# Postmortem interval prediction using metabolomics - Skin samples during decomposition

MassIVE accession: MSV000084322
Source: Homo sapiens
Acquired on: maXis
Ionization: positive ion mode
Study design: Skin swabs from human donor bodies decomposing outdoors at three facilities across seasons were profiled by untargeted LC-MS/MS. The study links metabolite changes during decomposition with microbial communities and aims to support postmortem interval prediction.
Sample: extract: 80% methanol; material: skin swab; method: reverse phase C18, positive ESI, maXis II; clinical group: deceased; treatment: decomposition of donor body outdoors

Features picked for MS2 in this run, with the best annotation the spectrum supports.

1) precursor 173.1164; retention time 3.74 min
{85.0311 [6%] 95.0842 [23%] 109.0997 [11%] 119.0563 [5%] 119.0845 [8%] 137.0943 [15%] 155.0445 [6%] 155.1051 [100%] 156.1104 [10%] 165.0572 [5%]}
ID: C9H17O3+; most likely C9H16O3 as [M+H]+. No structure assigned. Estimated probability 0.96.
Annotated peaks: 155.1051 C9H15O2+ | 119.0845 C9H11+ | 109.0997 C8H13+ | 95.0842 C7H11+
Possible structures for C9H16O3 [M+H]+ (probability): 0.20 4-oxononanoic acid, CCCCCC(=O)CCC(=O)O | 0.06 6-(2-hydroxybutyl)oxan-2-one, CCC(O)CC1CCCC(=O)O1 | 0.74 something else

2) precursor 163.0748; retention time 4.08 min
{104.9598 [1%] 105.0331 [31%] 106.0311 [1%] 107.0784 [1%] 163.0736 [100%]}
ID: The ion is C10H11O2+. Possibly formed in the source. Estimated probability 0.97.
Annotated peaks: 163.0736 C10H11O2+ precursor | 105.0331 C7H5O+

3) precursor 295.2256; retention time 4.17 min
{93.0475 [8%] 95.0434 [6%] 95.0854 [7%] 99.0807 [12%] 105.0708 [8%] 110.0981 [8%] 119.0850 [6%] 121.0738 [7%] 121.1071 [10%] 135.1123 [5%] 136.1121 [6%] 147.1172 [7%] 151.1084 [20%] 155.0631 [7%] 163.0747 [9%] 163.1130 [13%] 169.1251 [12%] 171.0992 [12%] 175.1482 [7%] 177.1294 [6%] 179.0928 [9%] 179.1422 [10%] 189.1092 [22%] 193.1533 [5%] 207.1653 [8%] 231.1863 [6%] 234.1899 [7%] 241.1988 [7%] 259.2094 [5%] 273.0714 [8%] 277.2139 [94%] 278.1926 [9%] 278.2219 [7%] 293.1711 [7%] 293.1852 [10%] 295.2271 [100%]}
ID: The ion is C18H31O3+. Likely class: Fatty Acyls. Estimated probability 0.98.
Annotated peaks: 295.2271 C18H31O3+ precursor | 277.2139 C18H29O2+ | 179.1422 C12H19O+ | 177.1294 C12H17O+ | 175.1482 C13H19+ | 163.1130 C11H15O+ | 147.1172 C11H15+ | 119.0850 C9H11+ | 105.0708 C8H9+ | 99.0807 C6H11O+ | 95.0854 C7H11+

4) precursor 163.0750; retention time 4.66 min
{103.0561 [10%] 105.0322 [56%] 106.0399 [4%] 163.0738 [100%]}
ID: The ion is C10H11O2+. Estimated probability 1.00.
Annotated peaks: 163.0738 C10H11O2+ precursor | 105.0322 C7H5O+
Possible structures for C10H10O2 [M+H]+ (probability): 0.24 Benzoylacetone, CC(=O)CC(=O)c1ccccc1 | 0.76 something else

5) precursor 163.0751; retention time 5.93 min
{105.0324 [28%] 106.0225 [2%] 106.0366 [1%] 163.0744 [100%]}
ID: The ion is C10H11O2+. Possibly formed in the source. Estimated probability 0.95.
Annotated peaks: 163.0744 C10H11O2+ precursor | 105.0324 C7H5O+

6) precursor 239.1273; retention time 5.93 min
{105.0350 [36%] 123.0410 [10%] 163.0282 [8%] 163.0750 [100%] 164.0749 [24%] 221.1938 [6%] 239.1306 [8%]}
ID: C13H19O4+; most likely C13H18O4 as [M+H]+. No structure assigned. Likely class: Benzene and substituted derivatives. Estimated probability 0.98.
Annotated peaks: 239.1306 C13H19O4+ precursor | 163.0750 C10H11O2+ | 105.0350 C7H5O+
Possible structures for C13H18O4 [M+H]+ (probability): 0.30 1-(2-hydroxypropoxy)propan-2-yl benzoate, CC(O)COCC(C)OC(=O)c1ccccc1 | 0.12 3-(3-hydroxypropoxy)propyl benzoate, O=C(OCCCOCCCO)c1ccccc1 | 0.06 2-(2-hydroxypropoxy)propyl benzoate, CC(O)COC(C)COC(=O)c1ccccc1 | 0.06 1-(1-hydroxypropan-2-yloxy)propan-2-yl benzoate, CC(CO)OCC(C)OC(=O)c1ccccc1 | 0.03 2-(1-hydroxypropan-2-yloxy)propyl benzoate, CC(CO)OC(C)COC(=O)c1ccccc1 | 0.43 something else

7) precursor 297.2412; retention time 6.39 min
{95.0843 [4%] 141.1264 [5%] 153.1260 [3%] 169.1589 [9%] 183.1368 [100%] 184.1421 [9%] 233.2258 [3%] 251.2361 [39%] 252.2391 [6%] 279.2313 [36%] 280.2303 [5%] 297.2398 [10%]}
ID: The ion is C18H33O3+. Estimated probability 0.99.
Annotated peaks: 297.2398 C18H33O3+ precursor | 279.2313 C18H31O2+ | 251.2361 C17H31O+ | 183.1368 C11H19O2+ | 169.1589 C11H21O+ | 141.1264 C9H17O+

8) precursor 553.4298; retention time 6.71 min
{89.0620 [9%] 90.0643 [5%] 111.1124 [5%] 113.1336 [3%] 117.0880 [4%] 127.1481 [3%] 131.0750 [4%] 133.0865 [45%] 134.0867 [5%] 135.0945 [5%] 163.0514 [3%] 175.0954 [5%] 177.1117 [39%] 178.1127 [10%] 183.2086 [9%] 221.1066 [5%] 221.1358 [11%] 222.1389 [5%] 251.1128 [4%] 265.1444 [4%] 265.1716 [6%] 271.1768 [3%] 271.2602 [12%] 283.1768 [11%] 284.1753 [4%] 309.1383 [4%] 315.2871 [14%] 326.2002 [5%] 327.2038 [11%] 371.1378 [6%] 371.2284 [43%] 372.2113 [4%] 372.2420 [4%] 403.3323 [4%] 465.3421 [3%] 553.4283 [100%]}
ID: C29H61O9+; most likely C29H60O9 as [M+H]+. No structure assigned. Likely class: Organooxygen compounds. Estimated probability 0.92.
Annotated peaks: 553.4283 C29H61O9+ precursor | 465.3421 C24H49O8+ | 371.2284 C16H35O9+ | 327.2038 C14H31O8+ | 315.2871 C19H39O3+ | 283.1768 C12H27O7+ | 265.1444 C15H21O4+ | 251.1128 C10H19O7+ | 177.1117 C8H17O4+ | 175.0954 C8H15O4+ | 133.0865 C6H13O3+ | 127.1481 C9H19+ | 113.1336 C8H17+
Possible structures for C29H60O9 [M+H]+ (probability): 0.36 CCCCCCCCCCCCCOCCOCCOCCOCCOCCOCCOCCOCCO | 0.05 CC(C)CCCCCCCCCCOCCOCCOCCOCCOCCOCCOCCOCCO | 0.59 something else

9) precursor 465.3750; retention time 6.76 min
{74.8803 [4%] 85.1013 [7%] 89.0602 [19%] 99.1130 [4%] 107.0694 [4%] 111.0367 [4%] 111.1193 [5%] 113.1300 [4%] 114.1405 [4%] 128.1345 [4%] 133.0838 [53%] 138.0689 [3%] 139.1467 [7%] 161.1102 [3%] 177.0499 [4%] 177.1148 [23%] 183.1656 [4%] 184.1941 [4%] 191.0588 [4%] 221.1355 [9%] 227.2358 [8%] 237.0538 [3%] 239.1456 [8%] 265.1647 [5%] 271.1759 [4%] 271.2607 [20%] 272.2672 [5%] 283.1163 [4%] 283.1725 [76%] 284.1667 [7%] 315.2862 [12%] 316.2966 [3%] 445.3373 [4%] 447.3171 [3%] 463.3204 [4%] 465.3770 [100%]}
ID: C25H53O7+; most likely C25H52O7 as [M+H]+. No structure assigned. Estimated probability 0.92.
Annotated peaks: 465.3770 C25H53O7+ precursor | 315.2862 C19H39O3+ | 283.1725 C12H27O7+ | 271.2607 C17H35O2+ | 265.1647 C12H25O6+ | 227.2358 C15H31O+ | 139.1467 C10H19+ | 107.0694 C4H11O3+ | 85.1013 C6H13+
Possible structures for C25H52O7 [M+H]+ (probability): 0.33 CCCCCCCCCCCCCOCCOCCOCCOCCOCCOCCO | 0.13 CC(C)CCCCCCCCCCOCCOCCOCCOCCOCCOCCO | 0.54 something else

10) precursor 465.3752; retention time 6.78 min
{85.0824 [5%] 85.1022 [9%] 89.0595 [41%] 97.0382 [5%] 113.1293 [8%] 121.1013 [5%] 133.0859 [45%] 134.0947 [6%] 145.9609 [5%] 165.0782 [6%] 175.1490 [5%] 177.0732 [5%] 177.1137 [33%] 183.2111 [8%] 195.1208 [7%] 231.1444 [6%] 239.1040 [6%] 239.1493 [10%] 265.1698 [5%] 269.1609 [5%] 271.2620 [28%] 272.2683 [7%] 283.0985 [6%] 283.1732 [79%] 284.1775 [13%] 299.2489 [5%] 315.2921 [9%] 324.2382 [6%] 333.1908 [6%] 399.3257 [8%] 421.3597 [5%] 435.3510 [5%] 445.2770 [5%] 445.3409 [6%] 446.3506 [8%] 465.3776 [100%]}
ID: C25H53O7+; most likely C25H52O7 as [M+H]+. No structure assigned. Estimated probability 0.92.
Annotated peaks: 465.3776 C25H53O7+ precursor | 315.2921 C19H39O3+ | 283.1732 C12H27O7+ | 271.2620 C17H35O2+ | 269.1609 C11H25O7+ | 239.1493 C10H23O6+ | 195.1208 C8H19O5+ | 183.2111 C13H27+ | 175.1490 C13H19+ | 121.1013 C9H13+ | 85.1022 C6H13+
Possible structures for C25H52O7 [M+H]+ (probability): 0.33 CCCCCCCCCCCCCOCCOCCOCCOCCOCCOCCO | 0.13 CC(C)CCCCCCCCCCOCCOCCOCCOCCOCCOCCO | 0.54 something else

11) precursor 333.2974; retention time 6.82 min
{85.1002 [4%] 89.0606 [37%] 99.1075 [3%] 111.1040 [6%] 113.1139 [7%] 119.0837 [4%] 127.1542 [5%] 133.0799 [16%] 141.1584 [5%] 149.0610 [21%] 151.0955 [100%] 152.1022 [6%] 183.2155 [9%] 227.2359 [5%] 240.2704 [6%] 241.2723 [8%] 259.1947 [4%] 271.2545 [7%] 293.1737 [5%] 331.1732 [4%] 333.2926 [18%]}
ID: C19H41O4+; most likely C19H40O4 as [M+H]+. No structure assigned. Likely class: Organooxygen compounds. Estimated probability 0.95.
Annotated peaks: 227.2359 C15H31O+ | 151.0955 C6H15O4+ | 85.1002 C6H13+
Possible structures for C19H40O4 [M+H]+ (probability): 0.51 2-[2-(2-tridecoxyethoxy)ethoxy]ethanol, CCCCCCCCCCCCCOCCOCCOCCO | 0.05 2-[2-[2-(11-methyldodecoxy)ethoxy]ethoxy]ethanol, CC(C)CCCCCCCCCCOCCOCCOCCO | 0.44 something else

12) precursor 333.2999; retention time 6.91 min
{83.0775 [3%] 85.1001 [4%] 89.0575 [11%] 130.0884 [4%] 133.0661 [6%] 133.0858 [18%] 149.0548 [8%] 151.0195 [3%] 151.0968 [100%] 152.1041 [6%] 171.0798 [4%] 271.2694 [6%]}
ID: C19H41O4+; most likely C19H40O4 as [M+H]+. No structure assigned. Likely class: Organooxygen compounds. Estimated probability 0.95.
Annotated peaks: 151.0968 C6H15O4+ | 85.1001 C6H13+
Possible structures for C19H40O4 [M+H]+ (probability): 0.51 2-[2-(2-tridecoxyethoxy)ethoxy]ethanol, CCCCCCCCCCCCCOCCOCCOCCO | 0.05 2-[2-[2-(11-methyldodecoxy)ethoxy]ethoxy]ethanol, CC(C)CCCCCCCCCCOCCOCCOCCO | 0.44 something else

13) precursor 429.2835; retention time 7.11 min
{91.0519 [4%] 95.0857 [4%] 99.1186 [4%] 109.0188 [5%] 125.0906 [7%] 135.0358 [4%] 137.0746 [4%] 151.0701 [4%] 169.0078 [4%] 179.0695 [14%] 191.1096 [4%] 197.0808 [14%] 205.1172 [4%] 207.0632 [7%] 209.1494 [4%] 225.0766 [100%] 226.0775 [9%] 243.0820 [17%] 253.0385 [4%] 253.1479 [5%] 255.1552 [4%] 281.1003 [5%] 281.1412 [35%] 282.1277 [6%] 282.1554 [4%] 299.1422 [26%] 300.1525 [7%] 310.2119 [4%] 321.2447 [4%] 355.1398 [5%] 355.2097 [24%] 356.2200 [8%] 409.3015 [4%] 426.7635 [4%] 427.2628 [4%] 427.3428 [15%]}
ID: C23H41O7+; most likely C23H40O7 as [M+H]+. No structure assigned. Estimated probability 0.92.
Annotated peaks: 355.2097 C19H31O6+ | 321.2447 C20H33O3+ | 225.0766 C11H13O5+ | 207.0632 C11H11O4+ | 197.0808 C10H13O4+ | 179.0695 C10H11O3+ | 99.1186 C7H15+
